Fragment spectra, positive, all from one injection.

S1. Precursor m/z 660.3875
660.3885 / 100 = C40H47FN7O+ (precursor)
203.1046 / 18
529.2955 / 17 = C35H37N4O+
185.0962 / 16 = C13H13O+
327.2101 / 11
298.1801 / 11
171.1161 / 11 = C13H15+
641.0071 / 10
652.8608 / 9
656.8666 / 9
What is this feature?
Formula only (level 4): C40H46FN7O, [M+H]+. Elutes at 3.0 min.

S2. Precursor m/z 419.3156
383.2940 / 100 = C26H39O2+ (loss of 2 H2O)
401.3040 / 68 = C26H41O3+ (loss of H2O)
419.3189 / 68 = C26H43O4+ (precursor)
365.2813 / 51 = C26H37O+ (loss of 3 H2O)
366.2909 / 40
347.2795 / 39
183.1165 / 23 = C14H15+
287.2002 / 22 = C19H27O2+
402.3134 / 22
384.3068 / 21
What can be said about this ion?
Ion formula C26H43O4+; adduct and structure open. (p = 0.96). Elutes at 4.2 min.
Structure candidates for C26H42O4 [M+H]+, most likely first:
- CC(C=CC(C)C1CC(O)C2=C3CC(O)C4CC(O)CCC4(C)C3CCC21C)CO (0.18)
- CCC1C(=O)C2C3CCC(C(C)CCC(=O)O)C3(C)CCC2C2(C)CCC(O)CC12 (0.05)
- none of these (0.77)

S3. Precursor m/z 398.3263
380.3182 / 100 = C23H42NO3+ (loss of H2O)
100.0757 / 79 = C5H10NO+
381.3168 / 22
396.3114 / 20
239.1844 / 10
387.0233 / 7
289.9877 / 6
383.3434 / 6
362.2992 / 5
92.8986 / 5
Annotation?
Ion formula C23H44NO4+; adduct and structure open. (p = 0.93). Elutes at 5.5 min.

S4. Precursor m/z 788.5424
184.0741 / 100 = C5H15NO4P+
747.4848 / 13
524.5667 / 9
203.1267 / 8 = C10H19O4+
723.0565 / 8
181.0830 / 7
785.6554 / 7
421.0772 / 7
769.4924 / 7
785.3160 / 7
Annotation?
Ion formula C42H79NO10P+; adduct and structure open. Class: Glycerophospholipids. (p = 0.94). Elutes at 6.6 min.

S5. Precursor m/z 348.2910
348.2914 / 100 = C22H38NO2+ (precursor)
121.0640 / 95 = C8H9O+
138.0915 / 48 = C8H12NO+
333.2961 / 15
122.0692 / 12
333.3323 / 7
289.1578 / 6
328.2703 / 6
105.0461 / 5
209.1314 / 5
What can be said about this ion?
Ion formula C22H38NO2+; adduct and structure open. Class: Phenols. (p = 1.00). Elutes at 6.6 min.

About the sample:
Species: Homo sapiens
Mass spectrometer: impact
Study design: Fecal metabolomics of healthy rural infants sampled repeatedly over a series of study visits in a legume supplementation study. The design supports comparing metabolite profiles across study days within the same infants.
Run details: material: feces; extract: ethanol-water (9:1); method: C18 reverse phase, ESI positive, Maxis Impact HD; time: day 2; clinical group: healthy
Title: Malawi Legume Study
